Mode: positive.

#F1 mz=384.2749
m=117.0700 i=999 "C9H9+"; m=133.1013 i=996 "C10H13+"; m=91.0544 i=921 "C7H7+"; m=161.0963 i=841 "C11H13O+"; m=131.0857 i=811 "C10H11+"; m=93.0700 i=721 "C7H9+"; m=183.1171 i=707 "C14H15+"; m=157.1014 i=662 "C12H13+"; m=201.1276 i=657 "C14H17O+"; m=121.1013 i=656 "C9H13+"; m=119.0857 i=592 "C9H11+"; m=79.0545 i=584 "C6H7+"; m=159.1171 i=521 "C12H15+"; m=145.1013 i=510 "C11H13+"
The ion is C21H38NO5+. RT 519 s.

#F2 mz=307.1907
m=289.1801 i=999 "C18H25O3+"; m=307.1901 i=815 "C18H27O4+ precursor"; m=163.0756 i=509 "C10H11O2+"; m=107.0856 i=412 "C8H11+"; m=261.1854 i=386 "C17H25O2+"; m=271.1697 i=358 "C18H23O2+"; m=187.1121 i=342 "C13H15O+"; m=99.0443 i=330 "C5H7O2+"; m=159.1171 i=329 "C12H15+"; m=95.0857 i=315 "C7H11+"; m=145.1015 i=309 "C11H13+"; m=121.1012 i=303 "C9H13+"; m=175.1119 i=302 "C12H15O+"; m=119.0858 i=295 "C9H11+"
The ion is C18H27O4+. RT 521 s.

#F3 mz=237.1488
m=205.1225 i=999 "C13H17O2+"; m=219.1382 i=785 "C14H19O2+"; m=159.1171 i=544 "C12H15+"; m=121.1013 i=443 "C9H13+"; m=177.1275 i=213 "C12H17O+"; m=237.1484 i=170 "C14H21O3+ precursor"; m=177.0912 i=149 "C11H13O2+"; m=135.1169 i=81 "C10H15+"; m=107.0856 i=68 "C8H11+"; m=125.0599 i=67 "C7H9O2+"; m=149.0964 i=65 "C10H13O+"; m=131.0856 i=64 "C10H11+"; m=133.1013 i=60 "C10H13+"; m=119.0857 i=58 "C9H11+"
C14H21O3+; most likely C14H20O3 as [M+H]+. No structure assigned. RT 522 s.

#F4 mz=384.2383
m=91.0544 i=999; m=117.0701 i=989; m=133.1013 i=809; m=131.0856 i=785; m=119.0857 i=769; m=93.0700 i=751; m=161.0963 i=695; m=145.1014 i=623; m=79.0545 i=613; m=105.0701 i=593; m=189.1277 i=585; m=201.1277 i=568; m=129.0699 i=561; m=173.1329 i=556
Unassigned. RT 522 s.

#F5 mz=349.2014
m=349.2010 i=999 "C20H29O5+ precursor"; m=331.1901 i=909 "C20H27O4+"; m=257.1539 i=756 "C17H21O2+"; m=285.1854 i=539 "C19H25O2+"; m=313.1808 i=456 "C20H25O3+"; m=219.1021 i=420 "C13H15O3+"; m=275.1646 i=414 "C17H23O3+"; m=107.0857 i=391 "C8H11+"; m=203.1065 i=385 "C13H15O2+"; m=229.1226 i=368 "C15H17O2+"; m=95.0857 i=350 "C7H11+"; m=231.1384 i=336 "C15H19O2+"; m=193.0864 i=335 "C11H13O3+"; m=221.1165 i=335 "C13H17O3+"
The ion is C20H29O5+. RT 525 s.

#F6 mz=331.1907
m=331.1906 i=999 "C20H27O4+ precursor"; m=313.1799 i=461 "C20H25O3+"; m=271.1697 i=227 "C18H23O2+"; m=107.0857 i=220 "C8H11+"; m=285.1852 i=207 "C19H25O2+"; m=263.0917 i=192; m=119.0857 i=180 "C9H11+"; m=105.0701 i=178 "C8H9+"; m=151.0757 i=177 "C9H11O2+"; m=81.0701 i=175 "C6H9+"; m=171.1169 i=174 "C13H15+"; m=313.1429 i=173; m=211.1125 i=173 "C15H15O+"; m=145.1013 i=172 "C11H13+"
The ion is C20H27O4+. Co-elutes with F5, which gives this ion as a fragment: possibly formed in the source. RT 526 s.

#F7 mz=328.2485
m=158.1177 i=999 "C8H16NO2+"; m=176.1283 i=429 "C8H18NO3+"; m=328.2485 i=327 "C18H34NO4+ precursor"; m=140.1071 i=293 "C8H14NO+"; m=310.2380 i=117 "C18H32NO3+"; m=95.0856 i=48; m=141.0911 i=47; m=99.0805 i=45; m=123.0805 i=45 "C8H11O+"; m=81.0701 i=42; m=98.0965 i=30; m=98.0601 i=27; m=135.1168 i=26 "C10H15+"; m=84.0445 i=17
[M+H]+ of C18H33NO4; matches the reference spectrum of O1C(=O)CC(O)C(CC(C)C)NC(=O)CCCCCCCC1C. RT 526 s.

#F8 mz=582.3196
m=184.0737 i=999 "C5H15NO4P+"; m=104.1072 i=854 "C5H14NO+"; m=86.0967 i=227 "C5H12N+"; m=582.3206 i=181 "C30H49NO8P+ precursor"; m=125.0002 i=71 "C2H6O4P+"; m=89.0600 i=50; m=99.0442 i=47 "C5H7O2+"; m=564.3110 i=43; m=107.0857 i=31; m=121.1013 i=26; m=131.0856 i=25; m=81.0701 i=23; m=95.0856 i=23; m=93.0699 i=22
Ion formula probably C30H49NO8P+. Class: Glycerophospholipids. RT 528 s.

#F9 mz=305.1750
m=305.1750 i=999 "C18H25O4+ precursor"; m=287.1640 i=361 "C18H23O3+"; m=245.1539 i=185 "C16H21O2+"; m=259.1696 i=168 "C17H23O2+"; m=227.1431 i=138 "C16H19O+"; m=151.0756 i=136 "C9H11O2+"; m=161.0965 i=129 "C11H13O+"; m=107.0857 i=129 "C8H11+"; m=159.1170 i=123 "C12H15+"; m=203.1069 i=123 "C13H15O2+"; m=199.1483 i=115; m=269.1540 i=112 "C18H21O2+"; m=157.1015 i=111 "C12H13+"; m=81.0702 i=108 "C6H9+"
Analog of parthenolide (C=C1C(=O)OC2C1CCC(C)=CCCC1(C)OC21); mass difference +56.0262, +C3H4O. Likely C18H24O4, observed as [M+H]+. The link is tentative. RT 528 s.

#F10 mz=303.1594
m=303.1592 i=999 "C18H23O4+ precursor"; m=197.1328 i=599 "C15H17+"; m=143.0857 i=586 "C11H11+"; m=285.1489 i=571 "C18H21O3+"; m=257.1539 i=541 "C17H21O2+"; m=105.0700 i=394 "C8H9+"; m=243.1381 i=345 "C16H19O2+"; m=119.0857 i=332 "C9H11+"; m=133.1014 i=320 "C10H13+"; m=145.1014 i=298 "C11H13+"; m=157.1014 i=270 "C12H13+"; m=93.0700 i=259 "C7H9+"; m=239.1435 i=253 "C17H19O+"; m=225.1276 i=246 "C16H17O+"
The ion is C18H23O4+. RT 530 s.

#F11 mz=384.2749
m=161.0964 i=999 "C11H13O+"; m=133.1014 i=930 "C10H13+"; m=117.0700 i=785 "C9H9+"; m=91.0544 i=615 "C7H7+"; m=119.0857 i=563 "C9H11+"; m=131.0857 i=549 "C10H11+"; m=93.0700 i=533 "C7H9+"; m=145.1015 i=510 "C11H13+"; m=95.0857 i=482 "C7H11+"; m=105.0701 i=445 "C8H9+"; m=107.0857 i=439 "C8H11+"; m=121.1015 i=420 "C9H13+"; m=143.0858 i=418 "C11H11+"; m=81.0702 i=412 "C6H9+"
C21H38NO5+; most likely C21H34O5 as [M+NH4]+. No structure assigned. RT 531 s.

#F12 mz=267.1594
m=203.1434 i=999 "C14H19O+"; m=249.1489 i=555 "C15H21O3+"; m=165.0913 i=500 "C10H13O2+"; m=221.1539 i=354 "C14H21O2+"; m=107.0857 i=325 "C8H11+"; m=267.1598 i=302 "C15H23O4+ precursor"; m=175.1484 i=284 "C13H19+"; m=121.1014 i=200 "C9H13+"; m=231.1385 i=174 "C15H19O2+"; m=147.0807 i=132 "C10H11O+"; m=177.1639 i=122 "C13H21+"; m=119.0856 i=111 "C9H11+"; m=193.0864 i=110 "C11H13O3+"; m=133.1015 i=99 "C10H13+"
The ion is C15H23O4+. Class: Prenol lipids. RT 533 s.

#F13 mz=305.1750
m=305.1754 i=999 "C18H25O4+ precursor"; m=287.1646 i=240 "C18H23O3+"; m=121.1013 i=215 "C9H13+"; m=203.1434 i=161 "C14H19O+"; m=221.1540 i=138 "C14H21O2+"; m=151.0756 i=136 "C9H11O2+"; m=107.0856 i=117 "C8H11+"; m=245.1535 i=109 "C16H21O2+"; m=263.1646 i=103 "C16H23O3+"; m=109.0650 i=102 "C7H9O+"; m=105.0700 i=99 "C8H9+"; m=167.1070 i=97 "C10H15O2+"; m=259.1699 i=90 "C17H23O2+"; m=231.1384 i=88 "C15H19O2+"
The ion is C18H25O4+. RT 536 s.

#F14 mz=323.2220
m=133.1013 i=999 "C10H13+"; m=231.1747 i=837 "C16H23O+"; m=213.1640 i=831 "C16H21+"; m=147.1170 i=712 "C11H15+"; m=121.1013 i=564 "C9H13+"; m=323.2221 i=557 "C19H31O4+ precursor"; m=135.1169 i=398 "C10H15+"; m=119.0857 i=393 "C9H11+"; m=91.0543 i=389 "C7H7+"; m=93.0700 i=352 "C7H9+"; m=131.0857 i=341 "C10H11+"; m=105.0700 i=324 "C8H9+"; m=171.1170 i=316 "C13H15+"; m=145.1013 i=313 "C11H13+"
The ion is C19H31O4+. RT 538 s.

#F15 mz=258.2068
m=226.1805 i=999 "C13H24NO2+"; m=223.1696 i=508 "C14H23O2+"; m=241.1803 i=256 "C14H25O3+"; m=180.1749 i=248 "C12H22N+"; m=163.1484 i=235 "C12H19+"; m=187.1483 i=185 "C14H19+"; m=81.0702 i=146 "C6H9+"; m=147.1170 i=146 "C11H15+"; m=121.1014 i=144 "C9H13+"; m=95.0857 i=142 "C7H11+"; m=173.1329 i=104 "C13H17+"; m=107.0856 i=101 "C8H11+"; m=181.1589 i=100 "C12H21O+"; m=208.1703 i=72 "C13H22NO+"
The ion is C14H28NO3+. RT 541 s.

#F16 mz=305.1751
m=305.1747 i=999 "C18H25O4+ precursor"; m=287.1649 i=685 "C18H23O3+"; m=121.1013 i=593 "C9H13+"; m=203.1434 i=532 "C14H19O+"; m=163.0756 i=523 "C10H11O2+"; m=221.1539 i=497 "C14H21O2+"; m=259.1695 i=387 "C17H23O2+"; m=245.1537 i=353 "C16H21O2+"; m=107.0857 i=306 "C8H11+"; m=231.1379 i=294 "C15H19O2+"; m=249.1490 i=266 "C15H21O3+"; m=241.1590 i=240 "C17H21O+"; m=125.0963 i=211 "C8H13O+"; m=119.0857 i=201 "C9H11+"
The ion is C18H25O4+. RT 542 s.

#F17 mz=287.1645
m=149.0599 i=999 "C9H9O2+"; m=287.1644 i=911 "C18H23O3+ precursor"; m=83.0494 i=551 "C5H7O+"; m=245.1539 i=275 "C16H21O2+"; m=137.0963 i=187 "C9H13O+"; m=203.1068 i=166 "C13H15O2+"; m=269.1539 i=116 "C18H21O2+"; m=205.1224 i=95 "C13H17O2+"; m=231.1019 i=94 "C14H15O3+"; m=189.0911 i=79 "C12H13O2+"; m=241.1588 i=77 "C17H21O+"; m=177.0912 i=71 "C11H13O2+"; m=227.1432 i=65 "C16H19O+"; m=203.0704 i=51 "C12H11O3+"
The ion is C18H23O3+. RT 545 s.

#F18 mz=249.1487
m=217.1227 i=999 "C14H17O2+"; m=137.0599 i=750 "C8H9O2+"; m=249.1490 i=665 "C15H21O3+ precursor"; m=135.0806 i=662 "C9H11O+"; m=189.1276 i=522 "C13H17O+"; m=121.1014 i=484 "C9H13+"; m=171.1171 i=482 "C13H15+"; m=107.0857 i=378 "C8H11+"; m=135.1169 i=327 "C10H15+"; m=203.1433 i=304 "C14H19O+"; m=81.0702 i=298 "C6H9+"; m=161.0964 i=296 "C11H13O+"; m=93.0701 i=277 "C7H9+"; m=119.0858 i=272 "C9H11+"
The ion is C15H21O3+. Class: Prenol lipids. RT 547 s.

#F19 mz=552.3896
m=534.3794 i=999 "C31H52NO6+"; m=516.3713 i=347; m=104.1071 i=310 "C5H14NO+"; m=135.0813 i=207 "C9H11O+"; m=81.0703 i=206 "C6H9+"; m=95.0858 i=188 "C7H11+"; m=95.0493 i=185 "C6H7O+"; m=133.1012 i=184 "C10H13+"; m=107.0855 i=178 "C8H11+"; m=109.0650 i=174 "C7H9O+"; m=159.1170 i=170 "C12H15+"; m=123.0805 i=167 "C8H11O+"; m=145.1014 i=160 "C11H13+"; m=109.1012 i=158 "C8H13+"
The ion is C31H54NO7+. RT 547 s.

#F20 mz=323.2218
m=133.1013 i=999 "C10H13+"; m=231.1746 i=847; m=213.1639 i=763 "C16H21+"; m=147.1169 i=670 "C11H15+"; m=121.1012 i=470 "C9H13+"; m=323.2219 i=468 "C19H31O4+ precursor"; m=119.0856 i=364 "C9H11+"; m=91.0543 i=355 "C7H7+"; m=131.0856 i=315 "C10H11+"; m=135.1168 i=304 "C10H15+"; m=105.0700 i=296 "C8H9+"; m=171.1169 i=290 "C13H15+"; m=145.1013 i=280 "C11H13+"; m=93.0700 i=231 "C7H9+"
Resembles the [M+H]+ spectrum of Dihydrotestosterone (CC12CCC3C(CCC4CC(=O)CCC43C)C1CCC2O, m/z 291.2319); the precursor differs by +O2. Formula C19H30O4, [M+H]+. The scaffold is a hypothesis. RT 547 s.

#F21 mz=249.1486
m=137.0599 i=999 "C8H9O2+"; m=249.1491 i=236 "C15H21O3+ precursor"; m=107.0856 i=145 "C8H11+"; m=81.0701 i=136 "C6H9+"; m=203.1435 i=97 "C14H19O+"; m=189.1276 i=89 "C13H17O+"; m=111.0442 i=89 "C6H7O2+"; m=185.1326 i=87 "C14H17+"; m=231.1381 i=75 "C15H19O2+"; m=109.0649 i=71 "C7H9O+"; m=119.0857 i=71 "C9H11+"; m=79.0545 i=68 "C6H7+"; m=175.1119 i=65 "C12H15O+"; m=175.1481 i=64 "C13H19+"
C15H21O3+; most likely C15H20O3 as [M+H]+. No structure assigned. RT 552 s.

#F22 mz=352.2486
m=205.1226 i=999 "C13H17O2+"; m=145.1013 i=830 "C11H13+"; m=187.1120 i=829 "C13H15O+"; m=169.1013 i=777 "C13H13+"; m=131.0857 i=739 "C10H11+"; m=117.0700 i=628 "C9H9+"; m=299.2005 i=593 "C20H27O2+"; m=229.1227 i=536; m=91.0543 i=495 "C7H7+"; m=119.0857 i=483 "C9H11+"; m=143.0857 i=462 "C11H11+"; m=183.1171 i=460 "C14H15+"; m=185.0964 i=409 "C13H13O+"; m=149.0963 i=393 "C10H13O+"
C20H34NO4+; most likely C20H30O4 as [M+NH4]+. No structure assigned. RT 556 s.

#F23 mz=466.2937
m=184.0736 i=999 "C5H15NO4P+"; m=104.1071 i=861 "C5H14NO+"; m=466.2927 i=198 "C22H45NO7P+ precursor"; m=86.0966 i=167 "C5H12N+"; m=363.2509 i=121; m=448.2833 i=101 "C22H43NO6P+"; m=125.0001 i=70 "C2H6O4P+"; m=95.0857 i=35; m=283.2273 i=35; m=145.1014 i=34; m=107.0857 i=33; m=135.0807 i=33; m=133.1015 i=32; m=109.1011 i=31
Level 3: LPC 14:1 | C22H44NO7P | [M+H]+. RT 557 s.

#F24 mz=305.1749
m=305.1752 i=999 "C18H25O4+ precursor"; m=245.1540 i=209 "C16H21O2+"; m=287.1645 i=195 "C18H23O3+"; m=151.0756 i=154 "C9H11O2+"; m=231.1018 i=139 "C14H15O3+"; m=159.1171 i=124 "C12H15+"; m=227.1434 i=123 "C16H19O+"; m=249.1125 i=121 "C14H17O4+"; m=85.0286 i=113 "C4H5O2+"; m=189.0913 i=108 "C12H13O2+"; m=161.0963 i=107 "C11H13O+"; m=203.1069 i=97 "C13H15O2+"; m=199.1484 i=76 "C15H19+"; m=157.1015 i=74 "C12H13+"
The ion is C18H25O4+. RT 560 s.

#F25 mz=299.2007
m=299.2009 i=999 "C20H27O2+ precursor"; m=95.0857 i=417 "C7H11+"; m=157.1013 i=283 "C12H13+"; m=107.0856 i=260 "C8H11+"; m=171.1171 i=256 "C13H15+"; m=93.0700 i=251 "C7H9+"; m=253.1595 i=246 "C18H21O+"; m=143.0858 i=230 "C11H11+"; m=119.0857 i=229 "C9H11+"; m=145.1015 i=227 "C11H13+"; m=133.1013 i=224 "C10H13+"; m=129.0699 i=220 "C10H9+"; m=281.1539 i=203; m=81.0701 i=199 "C6H9+"
The ion is C20H27O2+. RT 561 s.

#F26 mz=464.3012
m=109.1013 i=999 "C8H13+"; m=135.1169 i=931 "C10H15+"; m=428.2800 i=884 "C26H38NO4+"; m=121.1013 i=818 "C9H13+"; m=151.1120 i=785 "C10H15O+"; m=446.2902 i=607 "C26H40NO5+"; m=159.1171 i=600 "C12H15+"; m=107.0856 i=592 "C8H11+"; m=185.1327 i=585 "C14H17+"; m=106.0500 i=559 "C3H8NO3+"; m=171.1170 i=548 "C13H15+"; m=147.1170 i=480 "C11H15+"; m=133.1013 i=444 "C10H13+"; m=145.1013 i=417 "C11H13+"
The ion is C26H42NO6+. RT 563 s.

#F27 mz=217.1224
m=217.1227 i=999 "C14H17O2+ precursor"; m=123.0441 i=400 "C7H7O2+"; m=149.0599 i=230 "C9H9O2+"; m=97.0285 i=134 "C5H5O2+"; m=79.0545 i=116 "C6H7+"; m=136.0520 i=111 "C8H8O2+•"; m=105.0700 i=78 "C8H9+"; m=147.0442 i=78 "C9H7O2+"; m=107.0856 i=68 "C8H11+"; m=133.1013 i=60 "C10H13+"; m=91.0543 i=58 "C7H7+"; m=174.0677 i=43 "C11H10O2+•"; m=187.0755 i=40 "C12H11O2+"; m=111.0442 i=39 "C6H7O2+"
The ion is C14H17O2+. RT 564 s.

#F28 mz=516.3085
m=184.0737 i=999 "C5H15NO4P+"; m=104.1072 i=772 "C5H14NO+"; m=413.2669 i=402 "C19H42O7P+"; m=86.0967 i=200 "C5H12N+"; m=516.3088 i=143 "C26H47NO7P+ precursor"; m=147.1171 i=126 "C11H15+"; m=227.1801 i=104 "C17H23+"; m=161.1328 i=91 "C12H17+"; m=133.1014 i=91 "C10H13+"; m=245.1906 i=86 "C17H25O+"; m=119.0857 i=80 "C9H11+"; m=125.0001 i=73 "C2H6O4P+"; m=498.2987 i=73 "C26H45NO6P+"; m=145.1013 i=70 "C11H13+"
Fragments are those of a lysophosphatidylcholine. Mass fits LPC 18:4, C26H46NO7P, as [M+H]+. RT 565 s.

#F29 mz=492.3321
m=184.0736 i=999; m=492.3328 i=979 "C28H46NO6+ precursor"; m=104.1071 i=858; m=86.0967 i=184; m=236.1498 i=147 "C10H22NO5+"; m=474.2986 i=86; m=389.2672 i=82; m=125.0000 i=78; m=144.1022 i=59 "C7H14NO2+"; m=95.0857 i=54 "C7H11+"; m=81.0702 i=40 "C6H9+"; m=100.1121 i=39; m=105.0699 i=39; m=107.0856 i=37
Fragments are those of a lyso-DGTS or lyso-DGTA betaine lipid. Mass fits LDGTS 18:5, C28H45NO6, as [M+H]+. RT 565 s.

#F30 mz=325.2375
m=233.1904 i=999 "C16H25O+"; m=215.1798 i=981 "C16H23+"; m=135.1169 i=978 "C10H15+"; m=93.0700 i=655 "C7H9+"; m=121.1013 i=616 "C9H13+"; m=149.1327 i=593 "C11H17+"; m=81.0702 i=556 "C6H9+"; m=107.0856 i=461 "C8H11+"; m=79.0545 i=391 "C6H7+"; m=95.0857 i=390 "C7H11+"; m=159.1171 i=367 "C12H15+"; m=133.1013 i=317 "C10H13+"; m=131.0858 i=307 "C10H11+"; m=205.1953 i=294 "C15H25+"
The ion is C19H33O4+. RT 568 s.

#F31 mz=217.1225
m=217.1226 i=999 "C14H17O2+ precursor"; m=97.0285 i=472 "C5H5O2+"; m=133.1013 i=213 "C10H13+"; m=123.0441 i=167 "C7H7O2+"; m=174.0677 i=124 "C11H10O2+•"; m=105.0700 i=91 "C8H9+"; m=173.0600 i=78 "C11H9O2+"; m=187.0755 i=71 "C12H11O2+"; m=79.0545 i=65 "C6H7+"; m=91.0543 i=58 "C7H7+"; m=188.0833 i=57 "C12H12O2+•"; m=107.0856 i=57 "C8H11+"; m=175.0755 i=54 "C11H11O2+"; m=147.1169 i=47 "C11H15+"
The ion is C14H17O2+. RT 570 s.

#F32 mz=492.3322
m=492.3341 i=999 "C28H46NO6+ precursor"; m=184.0735 i=651; m=236.1494 i=452 "C10H22NO5+"; m=104.1071 i=439; m=474.3248 i=190; m=95.0857 i=187 "C7H11+"; m=105.0701 i=161 "C8H9+"; m=161.0963 i=131 "C11H13O+"; m=107.0857 i=130 "C8H11+"; m=109.1014 i=119 "C8H13+"; m=121.1012 i=113 "C9H13+"; m=119.0859 i=112 "C9H11+"; m=93.0701 i=110 "C7H9+"; m=457.2662 i=110
Lipid: LDGTS 18:5 (C28H45NO6, [M+H]+). RT 571 s.

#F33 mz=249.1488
m=249.1488 i=999 "C15H21O3+ precursor"; m=85.0650 i=793 "C5H9O+"; m=189.1276 i=333 "C13H17O+"; m=231.1383 i=264 "C15H19O2+"; m=135.0806 i=226 "C9H11O+"; m=149.0599 i=170 "C9H9O2+"; m=175.1120 i=157 "C12H15O+"; m=203.1434 i=124 "C14H19O+"; m=171.1171 i=99 "C13H15+"; m=135.1170 i=69 "C10H15+"; m=133.1013 i=67 "C10H13+"; m=179.0706 i=66 "C10H11O3+"; m=119.0858 i=64 "C9H11+"; m=115.0391 i=61 "C5H7O3+"
The ion is C15H21O3+. RT 580 s.

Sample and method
Source given for the study: Ocean Environmental Samples
MS platform: Q Exactive
Study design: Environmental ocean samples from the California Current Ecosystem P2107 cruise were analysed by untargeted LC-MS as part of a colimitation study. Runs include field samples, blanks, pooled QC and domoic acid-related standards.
Method: Q Exactive
Project: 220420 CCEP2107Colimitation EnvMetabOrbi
